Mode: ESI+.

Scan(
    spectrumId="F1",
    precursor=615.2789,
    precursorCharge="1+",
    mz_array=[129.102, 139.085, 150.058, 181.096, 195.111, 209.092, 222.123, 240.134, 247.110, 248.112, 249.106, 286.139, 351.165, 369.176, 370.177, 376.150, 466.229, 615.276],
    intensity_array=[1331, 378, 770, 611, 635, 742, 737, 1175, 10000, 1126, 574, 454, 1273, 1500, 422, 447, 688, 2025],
    ann=["C6H13N2O+", "", "C5H12NO2S+", "C9H13N2O2+", "", "C10H13N2O3+", "C11H16N3O2+", "C11H18N3O3+", "", "", "", "", "", "", "", "", "", "C26H43N6O9S+ (precursor)"]
)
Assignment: C26H43N6O9S+; most likely C26H42N6O9S as [M+H]+. No structure assigned. tR 1.9 min.
Possible structures for C26H42N6O9S [M+H]+ (probability): CSCCC(NC(=O)C1CCCN1C(=O)C(CCC(=O)O)NC(=O)C(CCCCN)NC(=O)C1CCC(=O)N1)C(=O)O (in silico) (23%) | not listed (77%)

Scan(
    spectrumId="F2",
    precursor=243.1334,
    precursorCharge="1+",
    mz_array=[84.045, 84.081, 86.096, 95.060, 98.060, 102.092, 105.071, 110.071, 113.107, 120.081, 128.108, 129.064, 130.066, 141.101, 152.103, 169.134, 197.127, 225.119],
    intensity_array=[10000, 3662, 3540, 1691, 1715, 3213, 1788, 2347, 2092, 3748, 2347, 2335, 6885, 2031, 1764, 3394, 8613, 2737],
    ann=["C4H6NO+", "C5H10N+", "C5H12N+", "C5H7N2+", "C5H8NO+", "C5H12NO+", "C8H9+", "", "C6H13N2+", "C8H10N+", "C7H14NO+", "C5H9N2O2+", "C9H8N+", "C7H13N2O+", "", "C9H17N2O+ (C2H2O3 lost)", "C10H17N2O2+ (CH2O2 lost)", ""]
)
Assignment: Best ion formula, uncertain: C11H19N2O4+. tR 2.2 min.

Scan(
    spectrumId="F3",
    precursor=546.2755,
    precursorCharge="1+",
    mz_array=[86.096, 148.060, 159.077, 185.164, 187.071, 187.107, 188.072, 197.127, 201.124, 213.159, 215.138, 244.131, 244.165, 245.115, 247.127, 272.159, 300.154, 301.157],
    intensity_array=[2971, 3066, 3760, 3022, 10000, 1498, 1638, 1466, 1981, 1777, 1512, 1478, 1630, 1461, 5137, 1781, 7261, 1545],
    ann=["C5H12N+", "C5H10NO4+", "C6H11N2O3+", "C10H21N2O+", "C7H11N2O4+", "C8H15N2O3+", "", "", "C9H17N2O3+", "C11H21N2O2+", "C10H19N2O3+", "", "C11H22N3O3+", "", "C10H19N2O5+", "", "", ""]
)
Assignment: C23H40N5O10+; most likely C23H39N5O10 as [M+H]+. No structure assigned. tR 2.3 min.

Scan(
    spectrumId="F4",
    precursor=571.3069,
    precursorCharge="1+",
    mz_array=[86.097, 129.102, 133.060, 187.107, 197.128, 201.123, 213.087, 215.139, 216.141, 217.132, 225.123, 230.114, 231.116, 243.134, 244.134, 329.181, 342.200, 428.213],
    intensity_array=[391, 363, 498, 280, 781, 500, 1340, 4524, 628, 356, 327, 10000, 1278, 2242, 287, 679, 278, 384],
    ann=["", "", "C4H9N2O3+", "", "C10H17N2O2+", "C9H17N2O3+", "", "C10H19N2O3+", "", "", "", "C9H16N3O4+", "", "", "", "", "", ""]
)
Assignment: C25H43N6O9+; most likely C25H42N6O9 as [M+H]+. No structure assigned. tR 2.4 min.
Possible structures for C25H42N6O9 [M+H]+ (probability): CCC(C)C(NC(=O)C(N)CCC(=O)O)C(=O)NC(C(=O)N1CCCC1C(=O)NC(CC(N)=O)C(=O)O)C(C)C (49%) | not listed (51%)

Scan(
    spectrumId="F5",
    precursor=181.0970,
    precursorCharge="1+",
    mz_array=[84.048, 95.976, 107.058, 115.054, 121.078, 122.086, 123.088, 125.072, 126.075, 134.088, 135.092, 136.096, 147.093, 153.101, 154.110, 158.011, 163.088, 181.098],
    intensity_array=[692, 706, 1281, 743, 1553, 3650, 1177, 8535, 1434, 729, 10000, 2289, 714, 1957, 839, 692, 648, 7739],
    ann=["", "", "", "", "", "", "", "C6H9N2O+ (C3H4O lost)", "", "", "C8H11N2+ (CH2O2 lost)", "", "", "C8H13N2O+ (CO lost)", "", "", "C9H11N2O+ (H2O lost)", "C9H13N2O2+ (precursor)"]
)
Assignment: Ion formula C9H13N2O2+; adduct and structure open. Possibly formed in the source. tR 2.5 min.

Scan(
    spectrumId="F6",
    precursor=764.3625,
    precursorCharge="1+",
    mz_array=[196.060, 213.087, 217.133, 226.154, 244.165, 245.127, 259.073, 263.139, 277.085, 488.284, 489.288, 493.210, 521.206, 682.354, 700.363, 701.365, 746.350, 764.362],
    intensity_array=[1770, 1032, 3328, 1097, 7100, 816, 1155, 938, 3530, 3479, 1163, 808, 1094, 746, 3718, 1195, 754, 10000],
    ann=["", "", "C13H17N2O+", "C11H20N3O2+", "C11H22N3O3+", "C14H17N2O2+", "", "", "", "", "", "", "", "", "", "", "C35H52N7O9S+ (H2O lost)", "C35H54N7O10S+ (precursor)"]
)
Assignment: C35H54N7O10S+; most likely C35H53N7O10S as [M+H]+. No structure assigned. tR 2.5 min.

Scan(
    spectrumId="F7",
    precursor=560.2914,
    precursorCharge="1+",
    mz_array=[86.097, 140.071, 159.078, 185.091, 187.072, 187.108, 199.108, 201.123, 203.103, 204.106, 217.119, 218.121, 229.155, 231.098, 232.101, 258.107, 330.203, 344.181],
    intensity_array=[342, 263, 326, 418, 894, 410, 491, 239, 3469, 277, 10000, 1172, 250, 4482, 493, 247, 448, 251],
    ann=["", "", "", "C8H13N2O3+", "C7H11N2O4+", "C8H15N2O3+", "C9H15N2O3+", "", "C8H15N2O4+", "", "C9H17N2O4+", "", "", "C9H15N2O5+", "", "", "", ""]
)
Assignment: C24H42N5O10+; most likely C24H41N5O10 as [M+H]+. No structure assigned. tR 2.6 min.
Possible structures for C24H41N5O10 [M+H]+ (probability): CCC(C)C(NC(=O)C(CCC(=O)O)NC(=O)C(N)C(C)O)C(=O)N1CCCC1C(=O)NC(C(=O)O)C(C)O (in silico) (12%) | CC(C)CC(NC(=O)C(CCC(=O)O)NC(=O)C(N)C(C)O)C(=O)N1CCCC1C(=O)NC(C(=O)O)C(C)O (in silico) (7%) | not listed (81%)

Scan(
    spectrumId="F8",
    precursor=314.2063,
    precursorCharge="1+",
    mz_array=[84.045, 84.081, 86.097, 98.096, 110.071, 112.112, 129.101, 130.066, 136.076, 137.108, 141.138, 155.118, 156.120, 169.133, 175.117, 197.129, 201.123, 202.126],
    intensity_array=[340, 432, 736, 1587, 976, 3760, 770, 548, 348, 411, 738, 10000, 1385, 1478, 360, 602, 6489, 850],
    ann=["", "C5H10N+", "C5H12N+", "C6H12N+", "C5H8N3+", "C7H14N+", "C6H13N2O+", "C9H8N+", "", "C8H13N2+", "C8H17N2+", "C8H15N2O+", "", "C9H17N2O+", "", "C10H17N2O2+", "C9H17N2O3+", ""]
)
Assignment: Ion formula C15H28N3O4+; adduct and structure open. Likely class: Carboxylic acids and derivatives. tR 2.6 min.

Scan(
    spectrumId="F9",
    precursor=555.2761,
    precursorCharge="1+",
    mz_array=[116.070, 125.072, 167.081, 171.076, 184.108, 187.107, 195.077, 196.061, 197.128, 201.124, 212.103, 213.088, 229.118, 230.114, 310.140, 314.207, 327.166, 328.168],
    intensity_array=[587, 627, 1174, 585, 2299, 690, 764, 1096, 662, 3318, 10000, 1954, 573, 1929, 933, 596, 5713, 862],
    ann=["C5H10NO2+", "C6H9N2O+", "C8H11N2O2+", "C7H11N2O3+", "C8H14N3O2+", "C8H15N2O3+", "C9H11N2O3+", "", "C10H17N2O2+", "C9H17N2O3+", "C9H14N3O3+", "", "", "C9H16N3O4+", "C14H20N3O5+", "", "", ""]
)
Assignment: C24H39N6O9+; most likely C24H38N6O9 as [M+H]+. No structure assigned. tR 2.6 min.
Possible structures for C24H38N6O9 [M+H]+ (probability): CCC(C)C(NC(=O)C(N)CC(=O)O)C(=O)N1CCCC1C(=O)NC(CC(N)=O)C(=O)N1CCCC1C(=O)O (in silico) (7%) | CC(C)CC(NC(=O)C(N)CC(=O)O)C(=O)N1CCCC1C(=O)NC(CC(N)=O)C(=O)N1CCCC1C(=O)O (in silico) (3%) | not listed (90%)

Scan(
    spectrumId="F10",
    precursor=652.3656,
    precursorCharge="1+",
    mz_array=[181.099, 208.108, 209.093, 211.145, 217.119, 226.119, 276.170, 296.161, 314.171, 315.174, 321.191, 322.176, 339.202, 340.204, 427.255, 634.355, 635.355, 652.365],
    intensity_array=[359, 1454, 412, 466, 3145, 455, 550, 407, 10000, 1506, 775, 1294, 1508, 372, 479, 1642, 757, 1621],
    ann=["", "C10H14N3O2+", "", "C11H19N2O2+", "", "C10H16N3O3+", "C15H22N3O2+", "", "", "", "", "", "", "", "", "C30H48N7O8+ (H2O lost)", "", "C30H50N7O9+ (precursor)"]
)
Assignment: C30H50N7O9+; most likely C30H49N7O9 as [M+H]+. No structure assigned. tR 2.6 min.
Possible structures for C30H49N7O9 [M+H]+ (probability): CC(C)CC(NC(=O)C1CCCN1C(=O)C(N)CCC(N)=O)C(=O)N1CCCC1C(=O)N1CCCC1C(=O)NC(C(=O)O)C(C)O (in silico) (16%) | not listed (84%)

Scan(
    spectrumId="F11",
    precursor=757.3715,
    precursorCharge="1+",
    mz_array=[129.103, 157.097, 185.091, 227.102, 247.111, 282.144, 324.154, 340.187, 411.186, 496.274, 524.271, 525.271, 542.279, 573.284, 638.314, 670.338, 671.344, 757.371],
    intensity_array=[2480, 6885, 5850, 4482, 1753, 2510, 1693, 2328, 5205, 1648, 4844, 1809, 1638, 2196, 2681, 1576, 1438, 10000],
    ann=["C6H13N2O+", "C7H13N2O2+", "", "", "", "", "", "", "", "", "", "", "", "", "C28H44N7O10+", "C29H48N7O11+ (C3H5NO2 lost)", "", "C32H53N8O13+ (precursor)"]
)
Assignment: C32H53N8O13+; most likely C32H52N8O13 as [M+H]+. No structure assigned. tR 2.7 min.

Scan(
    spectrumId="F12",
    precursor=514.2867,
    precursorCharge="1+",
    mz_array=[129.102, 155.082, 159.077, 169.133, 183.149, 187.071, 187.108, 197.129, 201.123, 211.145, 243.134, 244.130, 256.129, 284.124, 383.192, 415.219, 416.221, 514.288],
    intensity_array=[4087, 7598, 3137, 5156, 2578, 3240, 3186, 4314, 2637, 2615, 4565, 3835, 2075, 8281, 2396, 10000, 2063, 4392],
    ann=["C6H13N2O+", "C7H11N2O2+", "C6H11N2O3+", "C9H17N2O+", "C10H19N2O+", "C7H11N2O4+", "C8H15N2O3+", "C10H17N2O2+", "C9H17N2O3+", "C11H19N2O2+", "C11H19N2O4+", "C10H18N3O4+", "C11H18N3O4+", "C12H18N3O5+", "", "C18H31N4O7+ (C5H9NO lost)", "", "C23H40N5O8+ (precursor)"]
)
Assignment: C23H40N5O8+; most likely C23H39N5O8 as [M+H]+. No structure assigned. tR 2.8 min.

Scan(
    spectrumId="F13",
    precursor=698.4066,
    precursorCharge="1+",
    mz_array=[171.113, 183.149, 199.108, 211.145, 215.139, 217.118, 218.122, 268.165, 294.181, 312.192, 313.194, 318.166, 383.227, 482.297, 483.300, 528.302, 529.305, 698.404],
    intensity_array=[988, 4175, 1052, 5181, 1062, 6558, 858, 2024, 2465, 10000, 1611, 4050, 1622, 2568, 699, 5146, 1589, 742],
    ann=["C8H15N2O2+", "C10H19N2O+", "C9H15N2O3+", "C11H19N2O2+", "C10H19N2O3+", "", "", "C13H22N3O3+", "C15H24N3O3+", "", "", "", "", "", "", "", "", "C32H56N7O10+ (precursor)"]
)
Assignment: C32H56N7O10+; most likely C32H55N7O10 as [M+H]+. No structure assigned. Likely class: Polypeptides. tR 2.9 min.

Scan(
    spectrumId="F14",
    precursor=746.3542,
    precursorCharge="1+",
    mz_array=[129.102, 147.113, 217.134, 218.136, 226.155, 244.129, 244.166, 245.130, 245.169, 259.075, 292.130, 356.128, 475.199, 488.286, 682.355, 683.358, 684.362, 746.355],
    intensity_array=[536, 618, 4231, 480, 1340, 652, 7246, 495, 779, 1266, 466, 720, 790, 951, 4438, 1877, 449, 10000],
    ann=["C6H13N2O+", "C6H15N2O2+", "C13H17N2O+", "", "C11H20N3O2+", "", "C11H22N3O3+", "", "", "", "", "", "", "", "", "", "", "C35H52N7O9S+ (precursor)"]
)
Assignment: C35H52N7O9S+; most likely C35H51N7O9S as [M+H]+. No structure assigned. Likely class: Polypeptides. tR 2.9 min.
Possible structures for C35H51N7O9S [M+H]+ (probability): CS(=O)CCC(NC(=O)C1CCC(=O)N1)C(=O)N1CCCC1C(=O)NC(Cc1ccccc1)C(=O)N1CCCC1C(=O)NC(CCCCN)C(=O)O (in silico) (20%) | not listed (80%)

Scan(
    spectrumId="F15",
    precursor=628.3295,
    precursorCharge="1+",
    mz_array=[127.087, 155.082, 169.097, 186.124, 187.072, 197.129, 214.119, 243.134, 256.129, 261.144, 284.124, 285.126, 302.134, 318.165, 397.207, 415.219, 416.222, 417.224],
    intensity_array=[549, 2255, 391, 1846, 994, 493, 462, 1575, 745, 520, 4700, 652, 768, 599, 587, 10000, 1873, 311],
    ann=["C6H11N2O+", "C7H11N2O2+", "", "C8H16N3O2+", "", "C10H17N2O2+", "C9H16N3O3+", "", "", "", "", "", "", "", "", "", "", ""]
)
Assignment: C27H46N7O10+; most likely C27H45N7O10 as [M+H]+. No structure assigned. tR 2.9 min.
Possible structures for C27H45N7O10 [M+H]+ (probability): CCC(C)C(NC(=O)C(CCC(=O)O)NC(=O)CNC(=O)C1CCCN1C(=O)C(NC(=O)C(N)CC(N)=O)C(C)C)C(=O)O (in silico) (8%) | CC(C)CC(NC(=O)C(CCC(=O)O)NC(=O)CNC(=O)C1CCCN1C(=O)C(NC(=O)C(N)CC(N)=O)C(C)C)C(=O)O (in silico) (3%) | not listed (89%)

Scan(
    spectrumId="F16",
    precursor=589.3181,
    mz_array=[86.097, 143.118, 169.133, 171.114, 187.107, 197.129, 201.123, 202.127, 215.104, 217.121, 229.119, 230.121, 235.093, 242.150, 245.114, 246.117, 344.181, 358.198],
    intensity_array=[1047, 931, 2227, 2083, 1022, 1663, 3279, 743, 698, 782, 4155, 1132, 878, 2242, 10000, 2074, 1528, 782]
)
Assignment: Unknown. tR 3.0 min.

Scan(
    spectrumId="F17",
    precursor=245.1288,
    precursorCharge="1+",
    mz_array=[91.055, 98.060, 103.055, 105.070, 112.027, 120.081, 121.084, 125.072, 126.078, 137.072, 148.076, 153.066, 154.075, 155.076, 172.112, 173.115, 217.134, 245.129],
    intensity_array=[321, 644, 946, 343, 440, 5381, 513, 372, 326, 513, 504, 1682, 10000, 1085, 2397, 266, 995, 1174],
    ann=["", "C5H8NO+", "C8H7+", "", "", "C8H10N+", "", "", "", "C7H9N2O+", "C9H10NO+ (C5H7NO lost)", "C7H9N2O2+ (C7H8 lost)", "", "", "C12H14N+ (C2H3NO2 lost)", "", "C13H17N2O+ (CO lost)", "C14H17N2O2+ (precursor)"]
)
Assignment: Ion formula C14H17N2O2+; adduct and structure open. Possibly formed in the source. tR 3.1 min.

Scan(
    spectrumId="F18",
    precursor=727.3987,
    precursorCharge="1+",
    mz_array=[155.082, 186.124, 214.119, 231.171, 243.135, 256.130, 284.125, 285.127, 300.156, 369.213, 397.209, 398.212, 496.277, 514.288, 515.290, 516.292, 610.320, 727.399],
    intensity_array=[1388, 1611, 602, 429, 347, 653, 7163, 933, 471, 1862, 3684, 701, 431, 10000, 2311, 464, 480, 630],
    ann=["C7H11N2O2+", "C8H16N3O2+", "C9H16N3O3+", "C11H23N2O3+", "", "", "", "", "", "", "", "", "", "", "", "", "", "C32H55N8O11+ (precursor)"]
)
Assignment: C32H55N8O11+; most likely C32H54N8O11 as [M+H]+. No structure assigned. tR 3.2 min.
Possible structures for C32H54N8O11 [M+H]+ (probability): CCC(C)C(NC(=O)C(CCC(=O)O)NC(=O)CNC(=O)C1CCCN1C(=O)C(NC(=O)C(N)CC(N)=O)C(C)C)C(=O)NC(C(=O)O)C(C)C (in silico) (8%) | CC(C)CC(NC(=O)C(CCC(=O)O)NC(=O)CNC(=O)C1CCCN1C(=O)C(NC(=O)C(N)CC(N)=O)C(C)C)C(=O)NC(C(=O)O)C(C)C (in silico) (3%) | not listed (89%)

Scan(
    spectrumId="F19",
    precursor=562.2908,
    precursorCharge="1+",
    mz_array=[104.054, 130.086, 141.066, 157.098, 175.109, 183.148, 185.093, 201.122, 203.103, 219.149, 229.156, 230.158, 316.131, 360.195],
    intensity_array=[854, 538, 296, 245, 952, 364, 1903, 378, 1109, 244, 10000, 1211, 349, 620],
    ann=["C4H10NS+", "C6H12NO2+", "", "", "C7H15N2O3+", "", "C8H13N2O3+", "", "C8H15N2O4+", "", "C11H21N2O3+", "", "", ""]
)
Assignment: C24H44N5O8S+; most likely C24H43N5O8S as [M+H]+. No structure assigned. tR 3.2 min.

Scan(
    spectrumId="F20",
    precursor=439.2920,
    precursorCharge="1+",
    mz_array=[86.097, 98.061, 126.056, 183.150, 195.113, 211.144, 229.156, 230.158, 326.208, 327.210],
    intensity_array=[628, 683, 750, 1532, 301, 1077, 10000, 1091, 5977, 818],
    ann=["C5H12N+", "C5H8NO+", "C6H8NO2+", "C10H19N2O+", "", "C11H19N2O2+", "", "", "", ""]
)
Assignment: C22H39N4O5+; most likely C22H38N4O5 as [M+H]+. No structure assigned. Likely class: Polypeptides. tR 3.3 min.
Possible structures for C22H38N4O5 [M+H]+ (probability): CC(C)CC(N)C(=O)N1CCCC1C(=O)N1CCCC1C(=O)NC(CC(C)C)C(=O)O (13%) | CCC(C)C(N)C(=O)N1CCCC1C(=O)N1CCCC1C(=O)NC(CC(C)C)C(=O)O (in silico) (6%) | CCC(C)C(N)C(=O)N1CCCC1C(=O)N1CCCC1C(=O)NC(C(=O)O)C(C)CC (in silico) (5%) | CCC(C)C(NC(=O)C1CCCN1C(=O)C1CCCN1C(=O)C(N)CC(C)C)C(=O)O (in silico) (4%) | not listed (72%)

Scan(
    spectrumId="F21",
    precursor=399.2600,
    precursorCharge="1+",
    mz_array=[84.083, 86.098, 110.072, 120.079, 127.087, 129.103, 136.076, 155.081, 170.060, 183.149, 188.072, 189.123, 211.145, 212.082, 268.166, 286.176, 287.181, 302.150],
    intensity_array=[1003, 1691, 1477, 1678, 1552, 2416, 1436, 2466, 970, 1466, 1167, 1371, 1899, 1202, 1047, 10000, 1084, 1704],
    ann=["", "C5H12N+", "C5H8N3+", "C8H10N+", "C6H11N2O+", "C6H13N2O+", "C8H10NO+", "C7H11N2O2+", "C11H8NO+", "C10H19N2O+", "C11H10NO2+", "C8H17N2O3+", "C11H19N2O2+", "C12H10N3O+", "C13H22N3O3+", "C13H24N3O4+", "", ""]
)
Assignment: C19H35N4O5+; most likely C19H34N4O5 as [M+H]+. No structure assigned. tR 3.3 min.
Possible structures for C19H34N4O5 [M+H]+ (probability): CCC(C)C(N)C(=O)N1CCCC1C(=O)NCC(=O)NC(C(=O)O)C(C)CC (14%) | CCC(C)C(N)C(=O)N1CCCC1C(=O)NCC(=O)NC(CC(C)C)C(=O)O (in silico) (4%) | CC(C)CC(N)C(=O)N1CCCC1C(=O)NCC(=O)NC(CC(C)C)C(=O)O (in silico) (3%) | CCC(C)C(NC(=O)CNC(=O)C1CCCN1C(=O)C(N)CC(C)C)C(=O)O (in silico) (3%) | not listed (76%)

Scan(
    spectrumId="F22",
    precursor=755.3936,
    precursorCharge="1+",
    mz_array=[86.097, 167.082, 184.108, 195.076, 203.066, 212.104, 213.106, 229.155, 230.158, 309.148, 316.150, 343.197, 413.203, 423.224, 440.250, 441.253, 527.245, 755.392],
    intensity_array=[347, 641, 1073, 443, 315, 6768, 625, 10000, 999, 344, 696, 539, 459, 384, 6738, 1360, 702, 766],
    ann=["", "C8H11N2O2+", "C8H14N3O2+", "C9H11N2O3+", "", "C9H14N3O3+", "", "C11H21N2O3+", "", "", "", "", "", "", "", "", "", "C33H55N8O12+ (precursor)"]
)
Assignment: C33H55N8O12+; most likely C33H54N8O12 as [M+H]+. No structure assigned. tR 3.4 min.

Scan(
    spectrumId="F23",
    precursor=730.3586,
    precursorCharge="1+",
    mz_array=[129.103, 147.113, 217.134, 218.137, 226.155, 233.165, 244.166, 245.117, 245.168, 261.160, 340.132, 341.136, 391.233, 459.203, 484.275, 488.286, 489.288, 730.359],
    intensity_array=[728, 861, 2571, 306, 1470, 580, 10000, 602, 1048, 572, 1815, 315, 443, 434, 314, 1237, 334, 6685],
    ann=["C6H13N2O+", "C6H15N2O2+", "C13H17N2O+", "", "C11H20N3O2+", "C14H21N2O+", "C11H22N3O3+", "", "", "C15H21N2O2+", "", "", "", "", "", "", "", "C35H52N7O8S+ (precursor)"]
)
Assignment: C35H52N7O8S+; most likely C35H51N7O8S as [M+H]+. No structure assigned. tR 3.5 min.
Possible structures for C35H51N7O8S [M+H]+ (probability): CSCCC(NC(=O)C1CCC(=O)N1)C(=O)N1CCCC1C(=O)NC(Cc1ccccc1)C(=O)N1CCCC1C(=O)NC(CCCCN)C(=O)O (in silico) (23%) | not listed (77%)

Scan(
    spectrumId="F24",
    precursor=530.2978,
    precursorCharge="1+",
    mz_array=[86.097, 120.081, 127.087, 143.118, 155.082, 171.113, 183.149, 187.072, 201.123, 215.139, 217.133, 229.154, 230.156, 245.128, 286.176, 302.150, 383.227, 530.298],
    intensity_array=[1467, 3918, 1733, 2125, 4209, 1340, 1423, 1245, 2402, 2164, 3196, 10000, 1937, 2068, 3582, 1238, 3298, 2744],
    ann=["C5H12N+", "C8H10N+", "C6H11N2O+", "C7H15N2O+", "C7H11N2O2+", "C8H15N2O2+", "C10H19N2O+", "C7H11N2O4+", "C9H17N2O3+", "C10H19N2O3+", "C13H17N2O+", "C11H21N2O3+", "", "C14H17N2O2+", "C13H24N3O4+", "C16H20N3O3+", "C18H31N4O5+", "C27H40N5O6+ (precursor)"]
)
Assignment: C27H40N5O6+; most likely C27H39N5O6 as [M+H]+. No structure assigned. Likely class: Polypeptides. tR 3.5 min.
Possible structures for C27H39N5O6 [M+H]+ (probability): CCC(C)C(NC(=O)C1CCCN1C(=O)CNC(=O)C1CCCN1C(=O)C(N)Cc1ccccc1)C(=O)O (30%) | CC(C)CC(NC(=O)C1CCCN1C(=O)CNC(=O)C1CCCN1C(=O)C(N)Cc1ccccc1)C(=O)O (in silico) (7%) | not listed (63%)

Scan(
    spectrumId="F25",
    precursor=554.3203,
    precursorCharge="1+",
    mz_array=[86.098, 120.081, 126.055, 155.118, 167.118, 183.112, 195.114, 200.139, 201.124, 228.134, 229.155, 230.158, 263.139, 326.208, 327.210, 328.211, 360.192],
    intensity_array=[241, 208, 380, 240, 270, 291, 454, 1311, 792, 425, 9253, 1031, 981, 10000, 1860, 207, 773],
    ann=["", "", "", "", "", "", "C10H15N2O2+", "C9H18N3O2+", "C9H17N2O3+", "C10H18N3O3+", "C11H21N2O3+", "", "C14H19N2O3+", "", "", "", ""]
)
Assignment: C26H44N5O8+; most likely C26H43N5O8 as [M+H]+. No structure assigned. tR 3.5 min.
Possible structures for C26H43N5O8 [M+H]+ (probability): CCC(C)C(NC(=O)C1CCCN1C(=O)C1CCCN1C(=O)C(NC(=O)C(N)CC(=O)O)C(C)CC)C(=O)O (in silico) (8%) | CCC(C)C(NC(=O)C(N)CC(=O)O)C(=O)N1CCCC1C(=O)N1CCCC1C(=O)NC(CC(C)C)C(=O)O (in silico) (3%) | not listed (89%)

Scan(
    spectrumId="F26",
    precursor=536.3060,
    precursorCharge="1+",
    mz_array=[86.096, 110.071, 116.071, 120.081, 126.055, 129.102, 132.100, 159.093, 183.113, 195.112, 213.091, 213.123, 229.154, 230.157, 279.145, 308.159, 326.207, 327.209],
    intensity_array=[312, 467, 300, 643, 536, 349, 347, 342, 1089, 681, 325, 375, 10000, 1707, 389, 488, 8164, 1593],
    ann=["", "C5H8N3+", "", "C8H10N+", "C6H8NO2+", "", "", "", "C9H15N2O2+", "C10H15N2O2+", "", "", "C11H21N2O3+", "", "", "", "", ""]
)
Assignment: C26H42N5O7+; most likely C26H41N5O7 as [M+H]+. No structure assigned. tR 4.0 min.
Possible structures for C26H41N5O7 [M+H]+ (probability): CCC(C)C(NC(=O)C1CCCN1C(=O)C1CCCN1C(=O)C(NC(=O)C1CCC(=O)N1)C(C)C)C(=O)O (in silico) (10%) | CC(C)CC(NC(=O)C1CCCN1C(=O)C1CCCN1C(=O)C(NC(=O)C1CCC(=O)N1)C(C)C)C(=O)O (in silico) (6%) | not listed (84%)

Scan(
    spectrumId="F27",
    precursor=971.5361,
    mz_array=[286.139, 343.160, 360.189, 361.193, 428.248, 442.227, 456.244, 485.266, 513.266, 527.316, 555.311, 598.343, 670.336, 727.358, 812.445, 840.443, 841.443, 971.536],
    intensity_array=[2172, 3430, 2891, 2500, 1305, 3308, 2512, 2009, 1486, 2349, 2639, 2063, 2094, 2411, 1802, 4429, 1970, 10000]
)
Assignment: No confident match or formula. tR 4.2 min.

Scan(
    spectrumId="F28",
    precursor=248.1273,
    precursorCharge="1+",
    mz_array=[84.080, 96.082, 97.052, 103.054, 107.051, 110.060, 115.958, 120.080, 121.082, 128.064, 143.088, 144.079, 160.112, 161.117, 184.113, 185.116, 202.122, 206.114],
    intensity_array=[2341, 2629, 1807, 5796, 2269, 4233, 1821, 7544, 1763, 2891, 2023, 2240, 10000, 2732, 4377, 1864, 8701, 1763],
    ann=["C5H10N+", "C6H10N+", "", "C8H7+", "", "C6H8NO+", "", "C8H10N+", "", "", "", "", "C11H14N+ (C3H4O3 lost)", "", "C13H14N+ (CH2O2 + H2O lost)", "", "C13H16NO+ (CH2O2 lost)", ""]
)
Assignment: C14H18NO3+; most likely C14H17NO3 as [M+H]+. No structure assigned. tR 4.4 min.

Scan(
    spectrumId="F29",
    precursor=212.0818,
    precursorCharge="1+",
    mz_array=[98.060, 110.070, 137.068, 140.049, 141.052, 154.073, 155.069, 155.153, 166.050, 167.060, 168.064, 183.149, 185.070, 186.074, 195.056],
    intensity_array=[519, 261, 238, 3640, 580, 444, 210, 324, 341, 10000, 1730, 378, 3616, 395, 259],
    ann=["", "", "", "C10H6N+ (C2H4N2O lost)", "", "", "", "", "", "C11H7N2+ (CH3NO lost)", "", "", "C11H9N2O+ (HCN lost)", "", ""]
)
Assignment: C12H10N3O+; most likely C12H9N3O as [M+H]+. No structure assigned. tR 4.5 min.
Possible structures for C12H9N3O [M+H]+ (probability): 9H-Pyrido[3,4-b]indole-1-carboxamide, NC(=O)c1nccc2c1[nH]c1ccccc12 (32%) | 9H-pyrido[3,4-b]indole-3-carboxamide, NC(=O)c1cc2c(cn1)[nH]c1ccccc12 (11%) | 1H-indeno[1,2-b]pyrazine-2-carboxamide, NC(=O)c1cnc2c3ccccc3cc-2[nH]1 (5%) | not listed (52%)

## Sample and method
Source given for the study: environmental samples
Mass spectrometer: maXis
Study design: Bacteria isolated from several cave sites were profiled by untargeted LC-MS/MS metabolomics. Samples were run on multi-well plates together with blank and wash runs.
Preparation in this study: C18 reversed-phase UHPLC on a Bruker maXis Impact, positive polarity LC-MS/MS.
Setting: cave
Material: bacterial isolate
Data set: Cave Bacteria Metabolic Profiling
Keywords: Cave Bacteria
